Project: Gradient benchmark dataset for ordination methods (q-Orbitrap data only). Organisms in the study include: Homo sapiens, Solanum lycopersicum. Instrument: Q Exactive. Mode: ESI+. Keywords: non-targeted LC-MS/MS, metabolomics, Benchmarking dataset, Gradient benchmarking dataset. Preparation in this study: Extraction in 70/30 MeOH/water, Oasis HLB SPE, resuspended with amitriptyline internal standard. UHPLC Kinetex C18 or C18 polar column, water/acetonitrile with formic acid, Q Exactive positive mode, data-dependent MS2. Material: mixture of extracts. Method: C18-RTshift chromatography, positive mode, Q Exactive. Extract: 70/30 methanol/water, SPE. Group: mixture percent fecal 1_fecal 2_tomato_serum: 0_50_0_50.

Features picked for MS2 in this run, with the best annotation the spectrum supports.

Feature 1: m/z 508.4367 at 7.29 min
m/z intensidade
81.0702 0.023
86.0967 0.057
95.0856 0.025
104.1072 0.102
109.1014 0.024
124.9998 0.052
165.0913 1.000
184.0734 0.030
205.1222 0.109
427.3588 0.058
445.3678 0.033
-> Ion formula C31H58NO4+; adduct and structure open. Estimated probability 0.96.
Peaks:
  m/z 427.3588 C29H47O2+
  m/z 205.1222 C13H17O2+
  m/z 165.0913 C10H13O2+

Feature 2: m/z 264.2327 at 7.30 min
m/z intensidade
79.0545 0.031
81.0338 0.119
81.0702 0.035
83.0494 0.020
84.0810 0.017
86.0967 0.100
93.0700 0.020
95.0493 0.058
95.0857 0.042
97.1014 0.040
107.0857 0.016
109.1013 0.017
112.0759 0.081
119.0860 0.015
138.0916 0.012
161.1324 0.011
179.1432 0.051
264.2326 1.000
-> Ion formula C17H30NO+; adduct and structure open. Estimated probability 0.97.
Peaks:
  m/z 264.2326 precursor
  m/z 179.1432 C12H19O+
  m/z 161.1324 C12H17+
  m/z 138.0916 C8H12NO+
  m/z 119.0860 C9H11+
  m/z 112.0759 C6H10NO+
  m/z 109.1013 C8H13+
  m/z 107.0857 C8H11+
  m/z 97.1014 C7H13+
  m/z 95.0857 C7H11+
  m/z 95.0493 C6H7O+
  m/z 93.0700 C7H9+
  m/z 86.0967 C5H12N+
  m/z 84.0810 C5H10N+
  m/z 83.0494 C5H7O+
  m/z 81.0702 C6H9+
  m/z 81.0338 C5H5O+
  m/z 79.0545 C6H7+

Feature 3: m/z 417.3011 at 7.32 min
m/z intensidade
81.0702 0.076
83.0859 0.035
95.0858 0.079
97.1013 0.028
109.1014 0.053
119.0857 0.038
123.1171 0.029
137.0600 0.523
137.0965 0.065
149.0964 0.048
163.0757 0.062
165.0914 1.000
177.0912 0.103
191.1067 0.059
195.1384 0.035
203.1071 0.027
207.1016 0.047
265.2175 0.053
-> Tentative composition C26H41O4+. Estimated probability 0.76.
Peaks:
  m/z 265.2175 C17H29O2+
  m/z 207.1016 C12H15O3+
  m/z 191.1067 C12H15O2+
  m/z 177.0912 C11H13O2+
  m/z 165.0914 C10H13O2+
  m/z 163.0757 C10H11O2+
  m/z 149.0964 C10H13O+
  m/z 137.0965 C9H13O+
  m/z 137.0600 C8H9O2+
  m/z 109.1014 C8H13+
  m/z 95.0858 C7H11+
  m/z 81.0702 C6H9+

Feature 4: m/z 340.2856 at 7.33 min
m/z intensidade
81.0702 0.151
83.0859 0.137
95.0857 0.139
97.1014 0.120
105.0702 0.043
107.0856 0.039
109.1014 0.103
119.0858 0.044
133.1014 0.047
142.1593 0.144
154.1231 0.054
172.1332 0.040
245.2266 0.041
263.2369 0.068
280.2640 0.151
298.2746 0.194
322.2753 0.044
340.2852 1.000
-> Ion formula C20H38NO3+; adduct and structure open. Estimated probability 1.00.
Peaks:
  m/z 340.2852 precursor
  m/z 322.2753 C20H36NO2+
  m/z 298.2746 C18H36NO2+
  m/z 280.2640 C18H34NO+
  m/z 263.2369 C18H31O+
  m/z 245.2266 C18H29+
  m/z 172.1332 C9H18NO2+
  m/z 154.1231 C9H16NO+
  m/z 142.1593 C9H20N+
  m/z 133.1014 C10H13+
  m/z 119.0858 C9H11+
  m/z 109.1014 C8H13+
  m/z 107.0856 C8H11+
  m/z 105.0702 C8H9+
  m/z 97.1014 C7H13+
  m/z 95.0857 C7H11+
  m/z 83.0859 C6H11+
  m/z 81.0702 C6H9+

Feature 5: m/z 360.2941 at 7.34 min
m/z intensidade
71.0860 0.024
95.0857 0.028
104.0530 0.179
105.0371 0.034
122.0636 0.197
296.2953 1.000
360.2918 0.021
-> Ion C20H42NO2S+, likely [M+H]+ of C20H41NO2S; structure open. Estimated probability 0.97.
Peaks:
  m/z 360.2918 precursor
  m/z 296.2953 C19H38NO+
  m/z 122.0636 C4H12NOS+
  m/z 104.0530 C4H10NS+
Candidates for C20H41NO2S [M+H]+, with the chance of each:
  CCCCCCCCCCCCCCCC(=O)NCCCS(C)=O (in silico) (0.15)
  something else (0.85)

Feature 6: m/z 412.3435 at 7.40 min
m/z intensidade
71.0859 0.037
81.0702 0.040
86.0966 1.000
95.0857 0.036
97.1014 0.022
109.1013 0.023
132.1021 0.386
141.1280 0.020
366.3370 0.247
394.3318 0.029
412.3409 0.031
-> Level 3: related to the [M+H]+ ion of 3-hydroxyhexadecanoyl leucine, CCCCCCCCCCCCCC(O)CC(=O)NC(CC(C)C)C(=O)O, with +C2H2 (+26.0157 Da). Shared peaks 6, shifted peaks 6. So [M+H]+ of C24H45NO4. Probably C2H2 more (two carbons and a double bond); the site is not known.
Peaks:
  m/z 412.3409 precursor
  m/z 394.3318 C24H44NO3+
  m/z 366.3370 C23H44NO2+
  m/z 132.1021 C6H14NO2+
  m/z 109.1013 C8H13+
  m/z 97.1014 C7H13+
  m/z 95.0857 C7H11+
  m/z 86.0966 C5H12N+
  m/z 81.0702 C6H9+
  m/z 71.0859 C5H11+

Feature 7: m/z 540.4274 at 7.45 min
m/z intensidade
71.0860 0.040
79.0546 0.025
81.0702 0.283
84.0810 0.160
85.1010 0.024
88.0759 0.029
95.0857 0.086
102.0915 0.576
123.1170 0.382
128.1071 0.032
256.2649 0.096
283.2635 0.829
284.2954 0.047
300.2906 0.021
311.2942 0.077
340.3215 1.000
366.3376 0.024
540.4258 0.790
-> Ion C31H58NO6+, likely [M+H]+ of C31H57NO6; structure open. Estimated probability 0.95.
Peaks:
  m/z 540.4258 precursor
  m/z 340.3215 C21H42NO2+
  m/z 311.2942 C20H39O2+
  m/z 284.2954 C18H38NO+
  m/z 283.2635 C18H35O2+
  m/z 123.1170 C9H15+
  m/z 102.0915 C5H12NO+
  m/z 95.0857 C7H11+
  m/z 84.0810 C5H10N+
  m/z 81.0702 C6H9+
  m/z 71.0860 C5H11+
Candidates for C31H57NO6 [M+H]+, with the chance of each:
  CCCCCCCCCCCCCCCC(=O)OCCN1C(C)(C)CC(OC(=O)CCC(=O)O)CC1(C)C (in silico) (0.23)
  something else (0.77)

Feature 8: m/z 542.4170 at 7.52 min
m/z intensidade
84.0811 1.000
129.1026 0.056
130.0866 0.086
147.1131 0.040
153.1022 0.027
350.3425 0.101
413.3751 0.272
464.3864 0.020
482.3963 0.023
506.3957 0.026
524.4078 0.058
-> Ion C29H56N3O6+, likely [M+H]+ of C29H55N3O6; structure open. Estimated probability 0.99.
Peaks:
  m/z 524.4078 C29H54N3O5+
  m/z 413.3751 C24H49N2O3+
  m/z 350.3425 C23H44NO+
  m/z 130.0866 C6H12NO2+
  m/z 129.1026 C6H13N2O+
  m/z 84.0811 C5H10N+
Candidates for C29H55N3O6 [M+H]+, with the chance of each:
  CCCCCCCCCCCCCCCCCC(=O)NCCCCC(NC(=O)CCC(N)C(=O)O)C(=O)O (in silico) (0.13)
  something else (0.87)

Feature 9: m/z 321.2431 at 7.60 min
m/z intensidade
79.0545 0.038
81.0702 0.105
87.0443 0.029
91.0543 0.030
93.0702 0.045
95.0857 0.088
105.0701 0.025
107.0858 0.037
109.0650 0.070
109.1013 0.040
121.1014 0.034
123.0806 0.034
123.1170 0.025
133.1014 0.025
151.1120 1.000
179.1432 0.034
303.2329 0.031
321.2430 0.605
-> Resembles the [M+H]+ spectrum of FA 18:3;O (m/z 295.2268); the precursor differs by +C2H2. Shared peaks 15, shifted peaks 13. That gives C20H32O3 ([M+H]+). The link is tentative.
Peaks:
  m/z 321.2430 precursor
  m/z 303.2329 C20H31O2+
  m/z 179.1432 C12H19O+
  m/z 151.1120 C10H15O+
  m/z 133.1014 C10H13+
  m/z 123.1170 C9H15+
  m/z 123.0806 C8H11O+
  m/z 109.1013 C8H13+
  m/z 109.0650 C7H9O+
  m/z 107.0858 C8H11+
  m/z 105.0701 C8H9+
  m/z 95.0857 C7H11+
  m/z 93.0702 C7H9+
  m/z 91.0543 C7H7+
  m/z 81.0702 C6H9+
  m/z 79.0545 C6H7+

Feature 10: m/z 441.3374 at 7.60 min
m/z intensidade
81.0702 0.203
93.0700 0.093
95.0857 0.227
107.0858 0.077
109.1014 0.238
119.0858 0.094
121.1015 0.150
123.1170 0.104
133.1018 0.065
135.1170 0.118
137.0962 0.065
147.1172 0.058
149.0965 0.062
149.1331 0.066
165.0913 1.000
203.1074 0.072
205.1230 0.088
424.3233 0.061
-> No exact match. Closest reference: a known compound, CC(C)=CCCC(C)=CCCC(C)=CCC=C(C)CCc1cc(O)cc(O)c1O ([M+H]+ 399.2894), shifted by +42.0470 (+C3H6). 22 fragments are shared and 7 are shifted. Formula C29H44O3, [M+H]+. The formula is firmer than the structure.
Peaks:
  m/z 205.1230 C13H17O2+
  m/z 203.1074 C13H15O2+
  m/z 165.0913 C10H13O2+
  m/z 149.1331 C11H17+
  m/z 149.0965 C10H13O+
  m/z 147.1172 C11H15+
  m/z 135.1170 C10H15+
  m/z 133.1018 C10H13+
  m/z 123.1170 C9H15+
  m/z 119.0858 C9H11+
  m/z 109.1014 C8H13+
  m/z 107.0858 C8H11+
  m/z 95.0857 C7H11+
  m/z 93.0700 C7H9+
  m/z 81.0702 C6H9+

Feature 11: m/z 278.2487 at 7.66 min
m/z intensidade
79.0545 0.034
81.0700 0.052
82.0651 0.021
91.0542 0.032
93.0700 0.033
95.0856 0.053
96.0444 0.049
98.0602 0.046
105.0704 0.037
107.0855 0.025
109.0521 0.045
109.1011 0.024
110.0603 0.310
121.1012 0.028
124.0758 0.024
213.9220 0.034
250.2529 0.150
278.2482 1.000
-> Ion formula C18H32NO+; adduct and structure open. Estimated probability 0.94.
Peaks:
  m/z 278.2482 precursor
  m/z 250.2529 C17H32N+
  m/z 124.0758 C7H10NO+
  m/z 110.0603 C6H8NO+
  m/z 109.1011 C8H13+
  m/z 109.0521 C6H7NO+•
  m/z 107.0855 C8H11+
  m/z 105.0704 C8H9+
  m/z 98.0602 C5H8NO+
  m/z 96.0444 C5H6NO+
  m/z 95.0856 C7H11+
  m/z 93.0700 C7H9+
  m/z 91.0542 C7H7+
  m/z 82.0651 C5H8N+
  m/z 81.0700 C6H9+
  m/z 79.0545 C6H7+

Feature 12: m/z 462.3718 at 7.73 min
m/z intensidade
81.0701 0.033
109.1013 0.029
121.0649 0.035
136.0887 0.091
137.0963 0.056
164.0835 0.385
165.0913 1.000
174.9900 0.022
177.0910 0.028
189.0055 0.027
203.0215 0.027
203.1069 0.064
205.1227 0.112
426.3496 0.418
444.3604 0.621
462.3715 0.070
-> Precursor ion composition C25H53NO4P+; no structure assigned.
Peaks:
  m/z 462.3715 precursor
  m/z 444.3604 C25H51NO3P+
  m/z 137.0963 C9H13O+

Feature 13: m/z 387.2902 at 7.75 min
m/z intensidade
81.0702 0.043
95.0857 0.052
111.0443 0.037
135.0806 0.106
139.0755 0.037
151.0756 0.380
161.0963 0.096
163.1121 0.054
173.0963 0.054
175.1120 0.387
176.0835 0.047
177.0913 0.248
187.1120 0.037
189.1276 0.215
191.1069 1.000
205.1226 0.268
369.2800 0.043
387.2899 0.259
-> Tentative composition C25H39O3+. Estimated probability 0.89.
Peaks:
  m/z 387.2899 precursor
  m/z 369.2800 C25H37O2+
  m/z 205.1226 C13H17O2+
  m/z 191.1069 C12H15O2+
  m/z 189.1276 C13H17O+
  m/z 177.0913 C11H13O2+
  m/z 175.1120 C12H15O+
  m/z 173.0963 C12H13O+
  m/z 163.1121 C11H15O+
  m/z 161.0963 C11H13O+
  m/z 151.0756 C9H11O2+
  m/z 135.0806 C9H11O+
  m/z 95.0857 C7H11+
  m/z 81.0702 C6H9+

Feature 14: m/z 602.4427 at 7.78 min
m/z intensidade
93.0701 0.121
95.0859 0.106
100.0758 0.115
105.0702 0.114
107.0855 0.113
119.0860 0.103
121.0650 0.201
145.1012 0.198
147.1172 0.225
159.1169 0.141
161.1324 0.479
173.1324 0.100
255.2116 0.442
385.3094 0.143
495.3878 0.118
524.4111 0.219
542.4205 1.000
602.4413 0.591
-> Ion formula C36H60NO6+; adduct and structure open. Estimated probability 0.97.
Peaks:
  m/z 602.4413 precursor
  m/z 542.4205 C34H56NO4+
  m/z 524.4111 C34H54NO3+
  m/z 385.3094 C26H41O2+
  m/z 255.2116 C19H27+
  m/z 173.1324 C13H17+
  m/z 161.1324 C12H17+
  m/z 159.1169 C12H15+
  m/z 147.1172 C11H15+
  m/z 145.1012 C11H13+
  m/z 121.0650 C8H9O+
  m/z 119.0860 C9H11+
  m/z 107.0855 C8H11+
  m/z 105.0702 C8H9+
  m/z 100.0758 C5H10NO+
  m/z 95.0859 C7H11+
  m/z 93.0701 C7H9+

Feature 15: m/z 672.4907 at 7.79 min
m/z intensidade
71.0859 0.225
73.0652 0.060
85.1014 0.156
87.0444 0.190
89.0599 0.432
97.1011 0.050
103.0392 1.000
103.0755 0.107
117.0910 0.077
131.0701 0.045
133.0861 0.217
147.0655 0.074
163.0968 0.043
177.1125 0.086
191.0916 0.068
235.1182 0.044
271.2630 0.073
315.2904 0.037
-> Ion C33H70NO12+, likely [M+NH4]+ of C33H66O12; structure open. Estimated probability 0.95.
Peaks:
  m/z 271.2630 C17H35O2+
  m/z 235.1182 C10H19O6+
  m/z 191.0916 C8H15O5+
  m/z 177.1125 C8H17O4+
  m/z 163.0968 C7H15O4+
  m/z 147.0655 C6H11O4+
  m/z 133.0861 C6H13O3+
  m/z 131.0701 C6H11O3+
  m/z 117.0910 C6H13O2+
  m/z 103.0755 C5H11O2+
  m/z 103.0392 C4H7O3+
  m/z 97.1011 C7H13+
  m/z 89.0599 C4H9O2+
  m/z 87.0444 C4H7O2+
  m/z 85.1014 C6H13+
  m/z 73.0652 C4H9O+
  m/z 71.0859 C5H11+
Candidates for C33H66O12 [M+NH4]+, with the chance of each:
  CCCCCCCCCCCCCOCCOCCOCCOCCOCCOCCOCCOCCOCCOCC(=O)O (0.45)
  something else (0.55)

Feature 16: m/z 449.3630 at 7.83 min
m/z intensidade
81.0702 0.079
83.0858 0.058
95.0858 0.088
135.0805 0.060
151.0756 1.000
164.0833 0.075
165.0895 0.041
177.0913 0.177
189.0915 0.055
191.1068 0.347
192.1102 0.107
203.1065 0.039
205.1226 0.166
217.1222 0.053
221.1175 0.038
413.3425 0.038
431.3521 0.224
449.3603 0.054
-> Ion formula C28H49O4+; adduct and structure open. Class: Prenol lipids. Estimated probability 0.99.
Peaks:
  m/z 449.3603 precursor
  m/z 431.3521 C28H47O3+
  m/z 217.1222 C14H17O2+
  m/z 205.1226 C13H17O2+
  m/z 191.1068 C12H15O2+
  m/z 189.0915 C12H13O2+
  m/z 177.0913 C11H13O2+
  m/z 151.0756 C9H11O2+
  m/z 135.0805 C9H11O+
  m/z 95.0858 C7H11+
  m/z 83.0858 C6H11+
  m/z 81.0702 C6H9+

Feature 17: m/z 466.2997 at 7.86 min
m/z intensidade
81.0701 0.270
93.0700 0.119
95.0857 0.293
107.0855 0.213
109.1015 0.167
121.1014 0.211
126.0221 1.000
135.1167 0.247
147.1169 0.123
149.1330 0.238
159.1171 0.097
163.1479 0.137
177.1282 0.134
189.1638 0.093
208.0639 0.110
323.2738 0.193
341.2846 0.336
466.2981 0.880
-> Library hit: Taurolithocholic acid; C26H45NO5S; [M+H-H2O]+; C1CC2(C)C(CCC3C2CCC2(C)C(C(C)CCC(O)=NCCS(=O)(=O)O)CCC32)CC1O. Alternative with the same formula: (((7b)-7-hydroxy-24-oxocholan-24-yl)amino)ethanesulfonic acid (CC(CCC(=O)NCCS(=O)(=O)O)C1CCC2C3C(O)CC4CCCCC4(C)C3CCC12C).
Peaks:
  m/z 466.2981 precursor
  m/z 341.2846 C24H37O+
  m/z 323.2738 C24H35+
  m/z 208.0639 C7H14NO4S+
  m/z 189.1638 C14H21+
  m/z 177.1282 C12H17O+
  m/z 163.1479 C12H19+
  m/z 159.1171 C12H15+
  m/z 149.1330 C11H17+
  m/z 147.1169 C11H15+
  m/z 135.1167 C10H15+
  m/z 126.0221 C2H8NO3S+
  m/z 109.1015 C8H13+
  m/z 107.0855 C8H11+
  m/z 95.0857 C7H11+
  m/z 93.0700 C7H9+
  m/z 81.0701 C6H9+

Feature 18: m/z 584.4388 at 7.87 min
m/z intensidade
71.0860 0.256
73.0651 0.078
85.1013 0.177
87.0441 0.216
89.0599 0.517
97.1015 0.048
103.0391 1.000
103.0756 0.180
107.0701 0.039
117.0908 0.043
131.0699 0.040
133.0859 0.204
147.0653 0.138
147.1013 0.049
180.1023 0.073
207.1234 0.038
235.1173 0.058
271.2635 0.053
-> Ion C29H62NO10+, likely [M+NH4]+ of C29H58O10; structure open. Estimated probability 0.97.
Peaks:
  m/z 271.2635 C17H35O2+
  m/z 235.1173 C10H19O6+
  m/z 180.1023 C10H14NO2+
  m/z 147.1013 C7H15O3+
  m/z 147.0653 C6H11O4+
  m/z 133.0859 C6H13O3+
  m/z 131.0699 C6H11O3+
  m/z 117.0908 C6H13O2+
  m/z 103.0756 C5H11O2+
  m/z 103.0391 C4H7O3+
  m/z 97.1015 C7H13+
  m/z 89.0599 C4H9O2+
  m/z 87.0441 C4H7O2+
  m/z 85.1013 C6H13+
  m/z 73.0651 C4H9O+
  m/z 71.0860 C5H11+
Candidates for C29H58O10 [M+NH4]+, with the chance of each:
  CCCCCCCCCCCCCOCCOCCOCCOCCOCCOCCOCCOCC(=O)O (0.50)
  something else (0.50)

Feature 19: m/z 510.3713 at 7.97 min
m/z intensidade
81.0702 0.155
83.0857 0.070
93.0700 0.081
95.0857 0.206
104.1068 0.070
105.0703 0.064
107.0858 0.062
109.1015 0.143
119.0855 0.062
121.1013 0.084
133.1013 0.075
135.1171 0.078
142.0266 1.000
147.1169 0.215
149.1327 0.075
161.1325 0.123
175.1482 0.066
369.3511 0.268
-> C29H52NO4P, [M+H]+, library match (level 2). SMILES CC(C)CCCC(C)C1CCC2C3CC=C4CC(OP(=O)(O)OCCN)CCC4(C)C3CCC12C.
Peaks:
  m/z 369.3511 C27H45+ (*C1CCC2(C)C(=CCC3C2CCC2(C)C(C(C)CCCC(C)C)CCC32)C1)
  m/z 175.1482 C13H19+
  m/z 161.1325 C12H17+
  m/z 149.1327 C11H17+
  m/z 147.1169 C11H15+
  m/z 142.0266 C2H9NO4P+
  m/z 135.1171 C10H15+
  m/z 133.1013 C10H13+
  m/z 119.0855 C9H11+
  m/z 109.1015 C8H13+
  m/z 107.0858 C8H11+
  m/z 105.0703 C8H9+
  m/z 95.0857 C7H11+
  m/z 93.0700 C7H9+
  m/z 83.0857 C6H11+
  m/z 81.0702 C6H9+

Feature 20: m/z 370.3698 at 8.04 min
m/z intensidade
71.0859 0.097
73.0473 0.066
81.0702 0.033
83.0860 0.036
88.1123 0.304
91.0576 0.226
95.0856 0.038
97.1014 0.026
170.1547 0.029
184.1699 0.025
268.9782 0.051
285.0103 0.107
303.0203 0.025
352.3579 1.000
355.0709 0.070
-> Tentative composition C23H48NO2+. Estimated probability 0.80.
Peaks:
  m/z 352.3579 C23H46NO+
  m/z 88.1123 C5H14N+
  m/z 71.0859 C5H11+

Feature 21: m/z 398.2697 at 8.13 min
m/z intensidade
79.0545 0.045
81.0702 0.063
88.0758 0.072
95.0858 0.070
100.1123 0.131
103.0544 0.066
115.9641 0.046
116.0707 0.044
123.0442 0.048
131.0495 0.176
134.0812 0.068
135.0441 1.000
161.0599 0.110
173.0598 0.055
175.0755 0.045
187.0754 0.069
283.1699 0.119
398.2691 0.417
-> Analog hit: guineensine | CC(C)CNC(=O)C=CC=CCCCCCCC=Cc1ccc2c(c1)OCO2 | [M+H]+ | delta +14.0157 | +CH2. 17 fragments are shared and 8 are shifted. Formula C25H35NO3, [M+H]+. Probably one more CH2 (methylated form or homolog); the site is not known. The formula is firmer than the structure.
Peaks:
  m/z 398.2691 precursor
  m/z 283.1699 C19H23O2+
  m/z 187.0754 C12H11O2+
  m/z 175.0755 C11H11O2+
  m/z 173.0598 C11H9O2+
  m/z 161.0599 C10H9O2+
  m/z 135.0441 C8H7O2+
  m/z 131.0495 C9H7O+
  m/z 123.0442 C7H7O2+
  m/z 103.0544 C8H7+
  m/z 100.1123 C6H14N+
  m/z 95.0858 C7H11+
  m/z 81.0702 C6H9+
  m/z 79.0545 C6H7+

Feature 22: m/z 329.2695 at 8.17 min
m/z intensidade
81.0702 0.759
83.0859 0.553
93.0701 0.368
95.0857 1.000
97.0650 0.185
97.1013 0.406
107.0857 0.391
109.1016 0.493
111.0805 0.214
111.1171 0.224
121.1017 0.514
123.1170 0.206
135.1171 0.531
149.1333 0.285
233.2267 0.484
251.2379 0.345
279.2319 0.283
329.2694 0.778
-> Ion C19H37O4+, likely [M+H]+ of C19H36O4; structure open. Estimated probability 0.90.
Peaks:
  m/z 329.2694 precursor
  m/z 279.2319 C18H31O2+
  m/z 251.2379 C17H31O+
  m/z 233.2267 C17H29+
  m/z 149.1333 C11H17+
  m/z 135.1171 C10H15+
  m/z 123.1170 C9H15+
  m/z 111.1171 C8H15+
  m/z 111.0805 C7H11O+
  m/z 109.1016 C8H13+
  m/z 107.0857 C8H11+
  m/z 97.1013 C7H13+
  m/z 97.0650 C6H9O+
  m/z 95.0857 C7H11+
  m/z 93.0701 C7H9+
  m/z 83.0859 C6H11+
  m/z 81.0702 C6H9+
Candidates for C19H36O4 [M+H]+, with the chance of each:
  Nonadecandioic acid, O=C(O)CCCCCCCCCCCCCCCCCC(=O)O (0.12)
  18-methoxy-18-oxooctadecanoic acid, COC(=O)CCCCCCCCCCCCCCCCC(=O)O (0.07)
  something else (0.81)

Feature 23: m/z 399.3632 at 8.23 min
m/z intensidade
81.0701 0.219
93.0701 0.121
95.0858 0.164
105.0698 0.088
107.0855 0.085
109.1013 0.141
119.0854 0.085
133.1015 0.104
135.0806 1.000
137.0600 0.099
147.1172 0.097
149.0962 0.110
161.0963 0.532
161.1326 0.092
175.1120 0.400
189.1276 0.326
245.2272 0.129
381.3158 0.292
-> Ion formula C28H47O+; adduct and structure open. Estimated probability 0.96.
Peaks:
  m/z 245.2272 C18H29+
  m/z 189.1276 C13H17O+
  m/z 175.1120 C12H15O+
  m/z 161.1326 C12H17+
  m/z 161.0963 C11H13O+
  m/z 149.0962 C10H13O+
  m/z 147.1172 C11H15+
  m/z 135.0806 C9H11O+
  m/z 133.1015 C10H13+
  m/z 119.0854 C9H11+
  m/z 109.1013 C8H13+
  m/z 107.0855 C8H11+
  m/z 105.0698 C8H9+
  m/z 95.0858 C7H11+
  m/z 93.0701 C7H9+
  m/z 81.0701 C6H9+
Candidates, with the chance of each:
  CC(=CCCC1(C)CCc2ccc(C)c(C)c2O1)CCCC(C)CCCC(C)C as [M+H]+ (0.15)
  Beta-tocopherol, Cc1cc(O)c(C)c2c1OC(C)(CCCC(C)CCCC(C)CCCC(C)C)CC2 as [M+H-H2O]+ (0.04)
  something else (0.81)

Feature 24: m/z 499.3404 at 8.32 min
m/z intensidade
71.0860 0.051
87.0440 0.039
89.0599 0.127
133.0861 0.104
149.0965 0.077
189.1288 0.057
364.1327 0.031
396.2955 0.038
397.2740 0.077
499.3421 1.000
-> Ion formula C29H48NaO5+; adduct and structure open. Another ion of the same compound would help confirm this. Estimated probability 0.93.
Peaks:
  m/z 499.3421 precursor
  m/z 397.2740 C26H37O3+
  m/z 149.0965 C10H13O+
  m/z 87.0440 C4H7O2+
  m/z 71.0860 C5H11+

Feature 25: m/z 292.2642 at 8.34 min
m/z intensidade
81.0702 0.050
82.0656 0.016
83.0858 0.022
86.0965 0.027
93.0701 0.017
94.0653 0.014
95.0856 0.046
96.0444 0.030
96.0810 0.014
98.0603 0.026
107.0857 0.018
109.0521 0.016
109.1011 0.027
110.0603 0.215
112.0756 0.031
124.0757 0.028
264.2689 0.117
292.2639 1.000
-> Ion formula C19H34NO+; adduct and structure open. Estimated probability 0.99.
Peaks:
  m/z 292.2639 precursor
  m/z 264.2689 C18H34N+
  m/z 124.0757 C7H10NO+
  m/z 112.0756 C6H10NO+
  m/z 110.0603 C6H8NO+
  m/z 109.1011 C8H13+
  m/z 107.0857 C8H11+
  m/z 98.0603 C5H8NO+
  m/z 96.0810 C6H10N+
  m/z 96.0444 C5H6NO+
  m/z 95.0856 C7H11+
  m/z 94.0653 C6H8N+
  m/z 93.0701 C7H9+
  m/z 86.0965 C5H12N+
  m/z 83.0858 C6H11+
  m/z 82.0656 C5H8N+
  m/z 81.0702 C6H9+
Candidates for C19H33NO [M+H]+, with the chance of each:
  Mycalazal 14, CCCCCCCCCCCCCCc1ccc(C=O)[nH]1 (0.12)
  CC(C)CCCCCCCCCCCc1ccc(C=O)[nH]1 (in silico) (0.06)
  something else (0.82)

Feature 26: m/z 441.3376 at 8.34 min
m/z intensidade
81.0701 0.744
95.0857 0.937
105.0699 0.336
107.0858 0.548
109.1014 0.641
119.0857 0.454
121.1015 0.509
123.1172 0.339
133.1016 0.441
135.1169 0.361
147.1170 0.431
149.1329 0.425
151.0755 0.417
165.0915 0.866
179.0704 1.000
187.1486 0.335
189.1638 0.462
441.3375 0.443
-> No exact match. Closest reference: Obeticholic acid, CCC1C(O)C2C3CCC(C(C)CCC(=O)O)C3(C)CCC2C2(C)CCC(O)CC12 ([M+H-2H2O]+ 385.3101), shifted by +56.0262 (+C3H4O). (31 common, 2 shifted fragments) Ion formula C29H45O3+. The link is tentative.
Peaks:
  m/z 441.3375 precursor
  m/z 189.1638 C14H21+
  m/z 187.1486 C14H19+
  m/z 149.1329 C11H17+
  m/z 147.1170 C11H15+
  m/z 135.1169 C10H15+
  m/z 133.1016 C10H13+
  m/z 123.1172 C9H15+
  m/z 119.0857 C9H11+
  m/z 109.1014 C8H13+
  m/z 107.0858 C8H11+
  m/z 105.0699 C8H9+
  m/z 95.0857 C7H11+
  m/z 81.0701 C6H9+

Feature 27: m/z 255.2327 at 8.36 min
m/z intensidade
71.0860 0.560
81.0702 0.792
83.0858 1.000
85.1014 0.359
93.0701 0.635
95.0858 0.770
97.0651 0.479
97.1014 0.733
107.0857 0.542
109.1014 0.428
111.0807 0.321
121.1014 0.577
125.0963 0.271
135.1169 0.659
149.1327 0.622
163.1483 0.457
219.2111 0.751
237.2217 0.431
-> Ion formula C16H31O2+; adduct and structure open. Estimated probability 1.00.
Peaks:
  m/z 237.2217 C16H29O+
  m/z 219.2111 C16H27+
  m/z 135.1169 C10H15+
  m/z 125.0963 C8H13O+
  m/z 111.0807 C7H11O+
  m/z 109.1014 C8H13+
  m/z 107.0857 C8H11+
  m/z 97.1014 C7H13+
  m/z 97.0651 C6H9O+
  m/z 95.0858 C7H11+
  m/z 93.0701 C7H9+
  m/z 85.1014 C6H13+
  m/z 83.0858 C6H11+
  m/z 81.0702 C6H9+
  m/z 71.0860 C5H11+

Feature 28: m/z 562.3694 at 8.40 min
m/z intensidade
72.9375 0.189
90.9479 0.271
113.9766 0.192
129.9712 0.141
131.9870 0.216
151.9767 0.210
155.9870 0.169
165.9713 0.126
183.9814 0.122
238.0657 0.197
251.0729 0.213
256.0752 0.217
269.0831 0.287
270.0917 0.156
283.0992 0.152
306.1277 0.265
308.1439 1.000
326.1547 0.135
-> Not annotated.

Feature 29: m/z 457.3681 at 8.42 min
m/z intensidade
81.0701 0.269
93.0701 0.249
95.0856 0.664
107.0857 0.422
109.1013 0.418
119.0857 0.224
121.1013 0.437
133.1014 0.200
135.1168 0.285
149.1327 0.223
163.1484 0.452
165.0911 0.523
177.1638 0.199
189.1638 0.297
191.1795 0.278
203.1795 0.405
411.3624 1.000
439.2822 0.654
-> Ion C30H49O3+, likely [M+H]+ of C30H48O3; structure open. Estimated probability 0.95.
Peaks:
  m/z 411.3624 C29H47O+
  m/z 203.1795 C15H23+
  m/z 191.1795 C14H23+
  m/z 189.1638 C14H21+
  m/z 177.1638 C13H21+
  m/z 165.0911 C10H13O2+
  m/z 163.1484 C12H19+
  m/z 149.1327 C11H17+
  m/z 135.1168 C10H15+
  m/z 133.1014 C10H13+
  m/z 119.0857 C9H11+
  m/z 109.1013 C8H13+
  m/z 107.0857 C8H11+
  m/z 95.0856 C7H11+
  m/z 93.0701 C7H9+
  m/z 81.0701 C6H9+
Candidates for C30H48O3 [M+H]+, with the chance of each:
  Oleanolic acid, CC1(C)CCC2(C(=O)O)CCC3(C)C(=CCC4C5(C)CCC(O)C(C)(C)C5CCC43C)C2C1 (0.30)
  Ursolic acid, CC1CCC2(C(=O)O)CCC3(C)C(=CCC4C5(C)CCC(O)C(C)(C)C5CCC43C)C2C1C (0.15)
  CC(C)=C1CCC2(C(=O)O)CCC3(C)C(CCC4C5(C)CCC(O)C(C)(C)C5CCC43C)C12 (0.08)
  28-oxoallobetulin, CC1(C)CCC23CCC4(C)C(CCC5C6(C)CCC(O)C(C)(C)C6CCC54C)C2C1OC3=O (0.04)
  Maprounic acid, CC1(C)CCC2(C(=O)O)CC=C3C(C)(CCC4C3(C)CCC3C(C)(C)C(O)CCC43C)C2C1 (0.03)
  something else (0.40)
